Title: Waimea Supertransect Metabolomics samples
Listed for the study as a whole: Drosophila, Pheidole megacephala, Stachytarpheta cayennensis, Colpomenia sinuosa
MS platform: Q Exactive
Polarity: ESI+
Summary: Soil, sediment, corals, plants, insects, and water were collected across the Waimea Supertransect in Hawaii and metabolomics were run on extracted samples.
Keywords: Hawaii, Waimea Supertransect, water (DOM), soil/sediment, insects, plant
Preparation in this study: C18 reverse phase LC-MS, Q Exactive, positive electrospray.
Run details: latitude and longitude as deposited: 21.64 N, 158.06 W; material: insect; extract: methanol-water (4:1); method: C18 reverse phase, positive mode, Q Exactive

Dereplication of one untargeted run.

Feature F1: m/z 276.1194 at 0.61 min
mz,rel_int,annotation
276.1234,497,C10H18N3O6+ (precursor)
258.1089,577,C10H16N3O5+
241.0824,756,C10H13N2O5+
147.0766,5161,C5H11N2O3+
130.0502,10000,C5H8NO3+
129.1026,731,C6H13N2O+
102.0555,645,C4H8NO2+
101.0716,888,C4H9N2O+
84.0815,2249,C5H10N+
84.0451,5220,C4H6NO+
Call: The ion is C10H18N3O6+.

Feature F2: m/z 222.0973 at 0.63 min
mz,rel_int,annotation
204.0870,1675,C8H14NO5+
186.0765,3074,C8H12NO4+
168.0659,2026,C8H10NO3+
144.0659,3140,C6H10NO3+
138.0553,10000,C7H8NO2+
126.0554,3650,C6H8NO2+
105.1109,3586,
104.1076,4043,C5H14NO+
98.0607,758,C5H8NO+
84.0452,1248,C4H6NO+
Call: C8H16NO6+; most likely C8H15NO6 as [M+H]+. No structure assigned. Class: Organooxygen compounds.
Chance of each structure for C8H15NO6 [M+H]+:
- N-Acetyl-D-Mannosamine, CC(=O)NC(C=O)C(O)C(O)C(O)CO, p=19%
- N-acetylglucosamine, CC(=O)NC1C(O)OC(CO)C(O)C1O, p=11%
- CN(C=O)C1C(O)OC(CO)C(O)C1O, p=5%
- something else, p=65%

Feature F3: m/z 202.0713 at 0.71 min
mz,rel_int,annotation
202.0713,1260,C8H12NO5+ (precursor)
178.9695,571,
156.0658,2064,C7H10NO3+
128.0710,238,
120.0118,366,
114.0555,10000,C5H8NO2+
Call: The ion is C8H12NO5+. Class: Carboxylic acids and derivatives.

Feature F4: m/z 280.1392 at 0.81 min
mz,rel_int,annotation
262.1289,10000,C11H20NO6+
244.1184,5015,C11H18NO5+
234.1348,1321,C10H20NO5+
221.0191,4353,
216.1235,5293,C10H18NO4+
130.0866,1688,C6H12NO2+
118.0867,1743,C5H12NO2+
104.1076,2622,C5H14NO+
86.0975,1467,C5H12N+
84.0816,1997,C5H10N+
Call: C11H22NO7+; most likely C11H21NO7 as [M+H]+. No structure assigned. Class: Carboxylic acids and derivatives.
Chance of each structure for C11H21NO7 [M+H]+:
- CC(C)C(NCC(=O)C(O)C(O)C(O)CO)C(=O)O, p=12%
- N-(1-Deoxy-1-fructosyl)valine, CC(C)C(NCC1(O)OC(CO)C(O)C1O)C(=O)O, p=8%
- N-(1-deoxy-fructopyranos-1-yl)-valine betaine, CC(C)C(NCC1(O)OCC(O)C(O)C1O)C(=O)O, p=6%
- CC(C)C(NC(C=O)C(O)C(O)C(O)CO)C(=O)O, p=5%
- something else, p=69%

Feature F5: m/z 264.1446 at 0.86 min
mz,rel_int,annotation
247.0135,3530,
246.1339,8276,C11H20NO5+
228.1234,8413,C11H18NO4+
221.0345,824,
218.1389,1996,C10H20NO4+
210.1135,769,C11H16NO3+
200.1285,10000,C10H18NO3+
182.1180,2690,C10H16NO2+
131.0579,1321,
86.0971,2087,C5H12N+
Call: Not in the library, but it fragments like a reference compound (CC(C)CC(NC(C=O)C(O)C(O)C(O)CO)C(=O)O) offset by -30.0106 = -CH2O. (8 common, 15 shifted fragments) Likely C11H21NO6, observed as [M+H]+. The link is tentative.

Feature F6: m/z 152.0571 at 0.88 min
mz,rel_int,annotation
152.0573,10000,C5H6N5O+ (precursor)
135.0304,656,C5H3N4O+
134.0609,83,
128.9872,109,
128.0460,266,
110.0353,494,C4H4N3O+
109.0514,158,C4H5N4+
92.9507,110,
88.0052,101,
84.0816,189,
Call: The ion is C5H6N5O+. Class: Imidazopyrimidines.

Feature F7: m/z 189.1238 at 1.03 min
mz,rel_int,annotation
143.1182,3704,C7H15N2O+
132.1022,6016,C6H14NO2+
86.0971,10000,C5H12N+
Call: C8H17N2O3+; most likely C8H16N2O3 as [M+H]+. No structure assigned. Class: Carboxylic acids and derivatives.
Chance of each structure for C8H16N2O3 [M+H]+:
- Gly-Ile, CCC(C)C(NC(=O)CN)C(=O)O, p=16%
- Gly-Leu, CC(C)CC(NC(=O)CN)C(=O)O, p=12%
- something else, p=72%

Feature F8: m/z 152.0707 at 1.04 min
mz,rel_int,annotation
152.0711,9346,C8H10NO2+ (precursor)
135.0444,8896,C8H7O2+
134.0601,2532,C8H8NO+
110.0360,378,
109.0290,865,C6H5O2+
107.0497,10000,C7H7O+
106.0657,1857,C7H8N+
92.9503,517,
88.0050,414,
79.0550,693,C6H7+
Call: The ion is C8H10NO2+. Class: Phenols.

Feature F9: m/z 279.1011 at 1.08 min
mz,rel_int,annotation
279.0989,1251,C10H19N2O5S+ (precursor)
262.0745,988,
237.9098,1136,
216.0691,983,C9H14NO3S+
150.0586,10000,C5H12NO2S+ (*NC(CCSC)C(=O)O)
133.0321,7783,C5H9O2S+ (*C(CCSC)C(=O)O)
130.0505,1625,C5H8NO3+ (*C(=O)CCC(N)C(=O)O)
104.0535,7314,C4H10NS+
102.0558,1063,C4H8NO2+ (*CCC(N)C(=O)O)
84.0452,4351,C4H6NO+
Call: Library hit: gamma-Glutamylmethionine; C10H18N2O5S; [M+H]+; CSCCC(NC(=O)CCC(N)C(=O)O)C(=O)O. No standard was run, so an isomer is possible. Class: Organic acids and derivatives > Carboxylic acids and derivatives.

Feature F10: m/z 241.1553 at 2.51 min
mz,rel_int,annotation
196.0972,7256,C10H14NO3+
154.0865,3811,C8H12NO2+
137.0600,10000,C8H9O2+
119.0497,253,
91.0549,445,C7H7+
Call: C12H21N2O3+; most likely C12H17NO3 as [M+NH4]+. No structure assigned. Class: Phenols.
Chance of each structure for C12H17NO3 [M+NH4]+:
- N-[2-(3,4-dihydroxyphenyl)ethyl]butanamide, CCCC(=O)NCCc1ccc(O)c(O)c1 (in silico), p=21%
- something else, p=79%

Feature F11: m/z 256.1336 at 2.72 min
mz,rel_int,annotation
256.1335,9014,C16H18NO2+ (precursor)
239.1069,7988,C16H15O2+
221.0964,1026,C16H13O+
193.1014,439,C15H13+
164.0708,571,C9H10NO2+
161.0599,2610,C10H9O2+
143.0494,703,C10H7O+
129.0702,1423,C10H9+
123.0444,1912,C7H7O2+
91.0549,10000,C7H7+
Call: The ion is C16H18NO2+.

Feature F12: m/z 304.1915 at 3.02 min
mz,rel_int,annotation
304.1911,10000,C18H26NO3+ (precursor)
229.1227,787,C15H17O2+
175.0757,1523,C11H11O2+
165.0550,1201,C9H9O3+
164.0708,1017,C9H10NO2+
161.0600,947,C10H9O2+
149.0600,629,C9H9O2+
123.0445,872,C7H7O2+
107.0861,779,C8H11+
93.0705,644,C7H9+
Call: Ion formula probably C18H26NO3+.

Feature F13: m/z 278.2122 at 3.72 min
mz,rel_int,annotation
278.2119,6616,C17H28NO2+ (precursor)
261.1853,4724,C17H25O2+
213.9229,635,
177.0915,593,C11H13O2+
163.0756,4536,C10H11O2+
151.0754,406,C9H11O2+
149.0600,10000,C9H9O2+
145.0651,1065,C10H9O+
137.0600,418,C8H9O2+
131.0495,1283,C9H7O+
Call: The ion is C17H28NO2+.

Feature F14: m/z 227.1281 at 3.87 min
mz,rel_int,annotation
181.1226,7109,C11H17O2+
163.1120,4761,C11H15O+
145.1016,3586,C11H13+
135.1170,10000,C10H15+
121.1016,7681,C9H13+
107.0860,2091,C8H11+
97.0654,2637,C6H9O+
93.0705,3398,C7H9+
90.9773,2690,
79.0550,3240,C6H7+
Call: C12H19O4+; most likely C12H18O4 as [M+H]+. No structure assigned.

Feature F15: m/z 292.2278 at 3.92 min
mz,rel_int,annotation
292.2275,6211,C18H30NO2+ (precursor)
275.2010,3640,C18H27O2+
177.0912,643,C11H13O2+
163.0756,4268,C10H11O2+
159.0806,425,C11H11O+
151.0756,1153,C9H11O2+
149.0600,10000,C9H9O2+
145.0650,913,C10H9O+
131.0496,1190,C9H7O+
123.0444,334,
Call: The ion is C18H30NO2+.

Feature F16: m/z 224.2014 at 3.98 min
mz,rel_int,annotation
224.2013,10000,C14H26NO+ (precursor)
206.1909,1332,C14H24N+
200.9727,762,
194.1908,1528,C13H24N+
155.9752,1107,
141.9589,635,
95.0861,1104,C7H11+
93.0706,649,C7H9+
81.0707,1392,C6H9+
79.0549,772,C6H7+
Call: The ion is C14H26NO+.

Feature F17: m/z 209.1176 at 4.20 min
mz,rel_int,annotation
191.1070,9722,C12H15O2+
173.0965,8936,C12H13O+
163.1120,4773,C11H15O+
145.1015,10000,C11H13+
131.0858,3005,C10H11+
121.1016,3030,C9H13+
107.0497,7983,C7H7O+
97.0654,2874,C6H9O+
95.0498,3909,C6H7O+
91.0549,3450,C7H7+
Call: The ion is C12H17O3+.

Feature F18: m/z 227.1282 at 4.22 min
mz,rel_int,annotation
191.1069,10000,C12H15O2+
181.1223,2427,C11H17O2+
173.0965,5327,C12H13O+
163.1121,8066,C11H15O+
145.1014,8418,C11H13+
135.1170,2559,C10H15+
131.0856,2186,C10H11+
121.1016,5796,C9H13+
107.0497,5752,C7H7O+
90.9773,5200,
Call: The ion is C12H19O4+.

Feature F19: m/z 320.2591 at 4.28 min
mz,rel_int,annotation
320.2589,7544,C20H34NO2+ (precursor)
303.2320,2485,
177.0915,1054,C11H13O2+
163.0755,4404,C10H11O2+
159.0807,651,C11H11O+
151.0756,3467,C9H11O2+
149.0600,10000,C9H9O2+
145.0652,1176,C10H9O+
131.0494,1418,C9H7O+
103.0549,417,C8H7+
Call: The ion is C20H34NO2+.

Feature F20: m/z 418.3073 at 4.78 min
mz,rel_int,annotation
418.3071,3235,C24H40N3O3+ (precursor)
372.3017,503,C23H38N3O+
156.0771,6909,C6H10N3O2+
110.0718,10000,C5H8N3+
95.0610,329,
93.0454,305,
83.0613,260,
Call: C24H40N3O3+; most likely C24H39N3O3 as [M+H]+. No structure assigned. Class: Carboxylic acids and derivatives.

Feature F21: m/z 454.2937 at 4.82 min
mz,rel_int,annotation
454.2936,1968,C21H45NO7P+ (precursor)
436.2823,646,
271.2269,518,
184.0737,10000,C5H15NO4P+
125.0003,676,C2H6O4P+
104.1076,8198,C5H14NO+
86.0971,1670,C5H12N+
Call: LPC 13:0, C21H44NO7P, [M+H]+; lysophosphatidylcholine by its class-specific fragments. The spectrum gives chain length, not branching or attachment site.

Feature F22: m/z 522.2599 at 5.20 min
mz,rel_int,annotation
522.2590,2500,C25H42NNaO7P+ (precursor)
479.2175,10000,C23H37NaO7P+
461.2065,2932,
399.2515,647,
381.2408,918,C23H34NaO3+
195.0030,1427,C3H9NaO6P+
184.0736,556,
176.9931,458,C3H7NaO5P+
145.9980,488,C2H6NNaO3P+
120.9664,1033,
Call: The ion is C25H42NNaO7P+. Class: Glycerophospholipids.

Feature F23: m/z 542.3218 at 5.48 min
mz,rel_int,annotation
542.3226,1199,C26H50NNaO7P+ (precursor)
483.2489,5234,C23H41NaO7P+
337.2744,495,C21H37O3+
146.9820,1975,C2H5NaO4P+
104.1075,10000,C5H14NO+
95.0862,204,
86.0971,1577,C5H12N+
81.0705,210,
Call: The ion is C26H50NNaO7P+.

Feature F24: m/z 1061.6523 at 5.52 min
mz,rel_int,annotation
542.3228,4890,
483.2490,5146,
337.2740,291,
146.9820,1464,C2H5NaO4P+
104.1076,10000,C5H14NO+
91.9473,244,
86.0971,1113,C5H12N+
Call: The ion is C52H100N2NaO14P2+. Class: Glycerophospholipids.

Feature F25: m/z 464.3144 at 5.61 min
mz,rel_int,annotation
249.2589,1007,C18H33+
173.0212,6772,C3H10O6P+
155.0103,2435,C3H8O5P+
123.1172,1509,C9H15+
109.1018,3611,C8H13+
98.9848,10000,H4O4P+
97.1019,2390,C7H13+
95.0862,4434,C7H11+
83.0863,1483,C6H11+
81.0706,4519,C6H9+
Call: The ion is C23H47NO6P+.

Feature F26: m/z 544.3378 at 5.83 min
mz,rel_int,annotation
544.3381,2585,C26H52NNaO7P+ (precursor)
485.2645,5391,C23H43NaO7P+
339.2899,3999,C21H39O3+
146.9820,10000,C2H5NaO4P+
121.1015,602,C9H13+
97.1018,611,C7H13+
95.0862,746,C7H11+
86.0971,3496,C5H12N+
83.0863,570,C6H11+
81.0706,569,C6H9+
Call: The ion is C26H52NNaO7P+. Class: Glycerophospholipids.

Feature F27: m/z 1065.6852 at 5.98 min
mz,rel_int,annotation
544.3381,4707,
485.2642,5254,
339.2901,651,C21H39O3+
146.9819,1272,C2H5NaO4P+
104.1075,10000,C5H14NO+
86.0971,1284,C5H12N+
Call: The ion is C52H104N2NaO14P2+. Class: Glycerophospholipids.

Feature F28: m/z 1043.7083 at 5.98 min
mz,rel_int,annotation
543.9499,415,
522.3553,6255,
504.3478,1232,
217.0086,446,
184.0736,10000,C5H15NO4P+
149.8259,399,
125.0004,659,C2H6O4P+
104.1075,9722,C5H14NO+
87.0767,418,
86.0975,1289,C5H12N+
Call: The ion is C52H105N2O14P2+.

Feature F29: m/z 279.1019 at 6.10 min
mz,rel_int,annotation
251.0706,5435,C16H11O3+
233.0602,2013,C16H9O2+
223.0758,10000,C15H11O2+
195.0809,5542,C14H11O+
179.0862,951,C14H11+
167.0859,6602,C13H11+
123.1175,933,
109.1020,1082,
95.0862,3618,
81.0706,2957,C6H9+
Call: The ion is C18H15O3+.

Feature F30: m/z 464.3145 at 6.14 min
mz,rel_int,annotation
464.3138,3870,C23H47NO6P+ (precursor)
446.3045,3794,
390.2764,809,
310.3112,6084,C20H40NO+
308.7777,695,
292.3004,10000,C20H38N+
155.0108,638,C3H8O5P+
95.0860,778,C7H11+
84.0816,1080,C5H10N+
81.0706,934,C6H9+
Call: Tentative: LPE O-18:2 (C23H46NO6P, [M+H]+).

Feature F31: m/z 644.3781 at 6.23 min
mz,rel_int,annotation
560.3353,3118,
542.3254,2345,C28H49NO7P+
341.3056,10000,C21H41O3+
220.0374,941,C7H11NO5P+
188.0921,3657,C8H14NO4+
152.0708,1364,C8H10NO2+
140.0707,1469,C7H10NO2+
134.0602,662,C8H8NO+
122.0604,2703,C7H8NO+
106.0657,809,C7H8N+
Call: C29H59NO12P+; most likely C29H58NO12P as [M+H]+. No structure assigned. Class: Glycerophospholipids.
Chance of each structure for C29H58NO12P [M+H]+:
- CCCCCCCCCCCCCCCCCC(=O)OCC(O)COP(=O)(O)OCCNCC1(O)OCC(O)C(O)C1O, p=32%
- CCCCCCCCCCCCCCCCCC(=O)OC(CO)COP(=O)(O)OCCNCC1(O)OCC(O)C(O)C1O, p=17%
- something else, p=51%

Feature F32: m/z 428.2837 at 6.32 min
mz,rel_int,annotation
428.2809,257,C23H42NO4S+ (precursor)
364.2850,9390,C22H38NO3+
318.2797,1157,C21H36NO+
166.0535,10000,C5H12NO3S+
149.0270,1764,C5H9O3S+
131.0168,221,
102.0558,679,C4H8NO2+
95.0864,324,
81.0707,244,
75.0271,2317,C3H7S+
Call: C23H42NO4S+; most likely C23H41NO4S as [M+H]+. No structure assigned. Class: Carboxylic acids and derivatives.

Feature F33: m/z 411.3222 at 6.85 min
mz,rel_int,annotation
282.2807,615,C18H36NO+
265.2547,460,C18H33O+
147.0767,2764,C5H11N2O3+
130.0503,10000,C5H8NO3+
129.0663,4597,C5H9N2O2+
101.0716,800,C4H9N2O+
95.0862,342,
84.0451,3345,C4H6NO+
83.0611,1719,C4H7N2+
81.0707,457,C6H9+
Call: C23H43N2O4+; most likely C23H42N2O4 as [M+H]+. No structure assigned. Class: Carboxylic acids and derivatives.

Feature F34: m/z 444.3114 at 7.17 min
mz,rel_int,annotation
398.3084,342,
182.0815,7842,C9H12NO3+
165.0549,7124,C9H9O3+
147.0444,766,C9H7O2+
136.0760,10000,C8H10NO+
123.0444,1004,C7H7O2+
119.0496,1075,C8H7O+
95.0862,407,C7H11+
91.0548,583,C7H7+
81.0706,493,C6H9+
Call: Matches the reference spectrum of FA 18:2 amide of tyrosine: C27H41NO4, ion [M+H]+. (N-acyl amide)

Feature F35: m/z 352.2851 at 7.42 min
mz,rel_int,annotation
263.2366,414,
245.2269,438,C18H29+
161.1330,348,C12H17+
123.1173,361,C9H15+
109.1015,681,C8H13+
95.0861,1288,C7H11+
93.0703,372,C7H9+
90.0556,10000,C3H8NO2+
83.0863,309,C6H11+
81.0706,1351,C6H9+
Call: Lipid FA 18:2 amide of alanine (C21H37NO3, [M+H]+), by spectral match. Double-bond position and branching are not determined.

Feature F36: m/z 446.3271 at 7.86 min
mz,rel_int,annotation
400.3206,277,
242.8474,235,
184.8895,494,
182.0815,9180,C9H12NO3+
165.0549,6709,C9H9O3+
147.0443,807,C9H7O2+
136.0760,10000,C8H10NO+
123.0442,826,C7H7O2+
119.0496,991,C8H7O+
91.0550,426,C7H7+
Call: The ion is C27H44NO4+. Class: Carboxylic acids and derivatives.

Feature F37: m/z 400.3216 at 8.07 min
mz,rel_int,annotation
400.3218,1179,C26H42NO2+ (precursor)
138.0916,2456,C8H12NO+
121.0652,10000,C8H9O+
95.0862,413,C7H11+
93.0706,457,C7H9+
81.0706,381,C6H9+
Call: FA 18:2 amide of tyramine, C26H41NO2, [M+H]+ (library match). Alternative with the same formula: *NCc1cccc(OC)c1 with * = one 18:2 acyl chain. (N-acyl amide)

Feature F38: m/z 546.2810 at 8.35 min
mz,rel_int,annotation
546.2812,5415,C24H46NNaO9P+ (precursor)
459.2489,10000,C21H41NaO7P+
441.2385,4485,C21H39NaO6P+
339.2903,6768,C21H39O3+
308.8890,733,
207.9983,3865,C3H8NNaO6P+
195.0045,1718,C3H9NaO6P+
176.9936,916,C3H7NaO5P+
120.9666,2483,
95.0864,832,C7H11+
Call: [M+Na]+ of LPS 18:1, C24H46NO9P.
